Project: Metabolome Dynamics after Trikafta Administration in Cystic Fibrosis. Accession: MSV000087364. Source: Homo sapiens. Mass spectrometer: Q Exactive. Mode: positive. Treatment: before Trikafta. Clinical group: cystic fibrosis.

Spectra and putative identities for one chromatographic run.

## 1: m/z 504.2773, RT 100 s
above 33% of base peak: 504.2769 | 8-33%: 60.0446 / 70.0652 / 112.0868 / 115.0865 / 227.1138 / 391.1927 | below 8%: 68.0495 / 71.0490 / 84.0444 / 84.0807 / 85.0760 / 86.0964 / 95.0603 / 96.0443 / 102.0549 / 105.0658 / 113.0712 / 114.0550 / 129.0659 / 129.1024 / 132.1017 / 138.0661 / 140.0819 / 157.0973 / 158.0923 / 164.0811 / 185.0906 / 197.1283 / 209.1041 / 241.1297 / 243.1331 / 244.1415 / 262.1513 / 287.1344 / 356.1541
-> Likely formula C20H37N7O8 ([M+H]+, ion C20H38N7O8+). (p = 0.98).
Annotated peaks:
60.0446 = C2H6NO+
68.0495 = C4H6N+
70.0652 = C4H8N+
71.0490 = C4H7O+
84.0444 = C4H6NO+
84.0807 = C5H10N+
85.0760 = C4H9N2+
86.0964 = C5H12N+
95.0603 = C5H7N2+
96.0443 = C5H6NO+
102.0549 = C4H8NO2+
105.0658 = C3H9N2O2+
112.0868 = C5H10N3+
113.0712 = C5H9N2O+
115.0865 = C5H11N2O+
129.0659 = C5H9N2O2+
129.1024 = C6H13N2O+
132.1017 = C6H14NO2+
138.0661 = C6H8N3O+
140.0819 = C6H10N3O+
157.0973 = C7H13N2O2+
185.0906 = C6H11N5O2+•
197.1283 = C10H17N2O2+
209.1041 = C9H13N4O2+
227.1138 = C9H15N4O3+
241.1297 = C10H17N4O3+
243.1331 = C11H19N2O4+
262.1513 = C9H20N5O4+
287.1344 = C11H19N4O5+
356.1541 = C9H22N7O8+
391.1927 = C14H27N6O7+
504.2769 = C20H38N7O8+ precursor

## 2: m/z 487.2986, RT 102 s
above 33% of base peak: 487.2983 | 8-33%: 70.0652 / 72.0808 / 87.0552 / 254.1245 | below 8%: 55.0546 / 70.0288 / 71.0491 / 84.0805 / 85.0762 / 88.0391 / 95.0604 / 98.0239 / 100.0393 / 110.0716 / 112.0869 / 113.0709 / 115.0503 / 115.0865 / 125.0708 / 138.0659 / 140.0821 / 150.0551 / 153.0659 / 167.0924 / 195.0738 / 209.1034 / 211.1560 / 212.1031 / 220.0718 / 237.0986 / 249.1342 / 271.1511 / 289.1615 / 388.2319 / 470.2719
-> Likely formula C20H38N8O6 ([M+H]+, ion C20H39N8O6+). (p = 0.99).
Annotated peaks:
55.0546 = C4H7+
70.0288 = C3H4NO+
70.0652 = C4H8N+
71.0491 = C4H7O+
72.0808 = C4H10N+
84.0805 = C5H10N+
85.0762 = C4H9N2+
87.0552 = C3H7N2O+
88.0391 = C3H6NO2+
95.0604 = C5H7N2+
98.0239 = C4H4NO2+
100.0393 = C4H6NO2+
110.0716 = C5H8N3+
112.0869 = C5H10N3+
113.0709 = C5H9N2O+
115.0503 = C4H7N2O2+
115.0865 = C5H11N2O+
125.0708 = C6H9N2O+
138.0659 = C6H8N3O+
140.0821 = C6H10N3O+
150.0551 = C8H8NO2+
153.0659 = C7H9N2O2+
167.0924 = C7H11N4O+
209.1034 = C9H13N4O2+
211.1560 = C10H19N4O+
212.1031 = C9H14N3O3+
220.0718 = C10H10N3O3+
237.0986 = C10H13N4O3+
254.1245 = C10H16N5O3+
271.1511 = C10H19N6O3+
289.1615 = C10H21N6O4+
470.2719 = C20H36N7O6+ (loss of NH3)
487.2983 = C20H39N8O6+ precursor
Candidates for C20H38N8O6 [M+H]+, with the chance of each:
CC(C)C(NC(=O)C(NC(=O)C(CCCNC(=N)N)NC(=O)C(N)CC(N)=O)C(C)C)C(=O)O (in silico), p=0.17
not listed, p=0.83

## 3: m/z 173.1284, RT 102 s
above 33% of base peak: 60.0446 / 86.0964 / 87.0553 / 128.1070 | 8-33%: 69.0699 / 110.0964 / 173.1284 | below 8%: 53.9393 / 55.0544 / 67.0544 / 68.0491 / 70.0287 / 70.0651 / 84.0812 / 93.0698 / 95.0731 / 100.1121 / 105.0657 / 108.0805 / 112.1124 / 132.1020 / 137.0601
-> Composition C8H17N2O2+; not identified further. Likely class: Carboxylic acids and derivatives. Possibly formed in the source. (p = 1.00).
Annotated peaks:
60.0446 = C2H6NO+
69.0699 = C5H9+
70.0287 = C3H4NO+
70.0651 = C4H8N+
86.0964 = C5H12N+ (loss of C3H5NO2)
87.0553 = C3H7N2O+ (loss of C5H10O)
100.1121 = C6H14N+ (loss of C2H3NO2)
105.0657 = C3H9N2O2+ (loss of C5H8)
110.0964 = C7H12N+ (loss of CH5NO2)
128.1070 = C7H14NO+ (loss of CH3NO)
132.1020 = C6H14NO2+ (loss of C2H3N)
173.1284 = C8H17N2O2+ precursor

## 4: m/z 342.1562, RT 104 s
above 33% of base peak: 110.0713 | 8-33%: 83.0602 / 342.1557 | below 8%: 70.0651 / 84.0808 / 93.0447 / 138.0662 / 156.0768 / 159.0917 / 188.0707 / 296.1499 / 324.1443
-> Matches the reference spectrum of His Trp from METLIN. Formula C17H19N5O3, ion [M+H]+, structure NC(Cc1c[nH]cn1)C(=O)NC(Cc1c[nH]c2ccccc12)C(=O)O. Belongs to Organic acids and derivatives / Carboxylic acids and derivatives.
Annotated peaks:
83.0602 = C4H7N2+
110.0713 = C5H8N3+ histidine immonium
138.0662 = C6H8N3O+
156.0768 = C6H10N3O2+
159.0917 = C10H11N2+ tryptophan immonium
188.0707 = C11H10NO2+
296.1499 = C16H18N5O+ (loss of CH2O2)
324.1443 = C17H18N5O2+ (loss of H2O)
342.1557 = C17H20N5O3+ precursor

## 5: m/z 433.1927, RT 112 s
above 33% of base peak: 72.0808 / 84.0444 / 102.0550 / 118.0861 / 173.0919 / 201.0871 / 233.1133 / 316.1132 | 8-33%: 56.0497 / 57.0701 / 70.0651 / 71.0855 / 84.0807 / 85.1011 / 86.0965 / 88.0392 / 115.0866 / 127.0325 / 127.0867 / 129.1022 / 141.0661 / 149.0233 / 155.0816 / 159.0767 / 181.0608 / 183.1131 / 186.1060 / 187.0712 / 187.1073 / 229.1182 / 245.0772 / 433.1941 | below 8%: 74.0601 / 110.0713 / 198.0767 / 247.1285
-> Likely formula C17H28N4O9 ([M+H]+, ion C17H29N4O9+). Likely class: Polypeptides. (p = 0.99).
Annotated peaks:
56.0497 = C3H6N+
57.0701 = C4H9+
70.0651 = C4H8N+
71.0855 = C5H11+
72.0808 = C4H10N+
74.0601 = C3H8NO+
84.0444 = C4H6NO+
84.0807 = C5H10N+
85.1011 = C6H13+
86.0965 = C5H12N+
88.0392 = C3H6NO2+
102.0550 = C4H8NO2+
110.0713 = C5H8N3+
115.0866 = C5H11N2O+
118.0861 = C5H12NO2+
127.0867 = C6H11N2O+
129.1022 = C6H13N2O+
141.0661 = C6H9N2O2+
149.0233 = C8H5O3+
155.0816 = C7H11N2O2+
159.0767 = C6H11N2O3+
173.0919 = C7H13N2O3+
181.0608 = C8H9N2O3+
183.1131 = C9H15N2O2+
187.0712 = C7H11N2O4+
187.1073 = C8H15N2O3+
198.0767 = C9H12NO4+
201.0871 = C8H13N2O4+
229.1182 = C10H17N2O4+
233.1133 = C9H17N2O5+
245.0772 = C9H13N2O6+
247.1285 = C10H19N2O5+
316.1132 = C12H18N3O7+
433.1941 = C17H29N4O9+ precursor
Candidates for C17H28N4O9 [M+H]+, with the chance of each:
CC(N)C(=O)NC(CCC(=O)O)C(=O)NC(CC(=O)O)C(=O)NC(C(=O)O)C(C)C (in silico), p=0.14
CC(N)C(=O)NC(CCC(=O)O)C(=O)NC(C(=O)NC(CC(=O)O)C(=O)O)C(C)C, p=0.05
CC(NC(=O)C(N)CCC(=O)O)C(=O)NC(CC(=O)O)C(=O)NC(C(=O)O)C(C)C (in silico), p=0.04
not listed, p=0.77
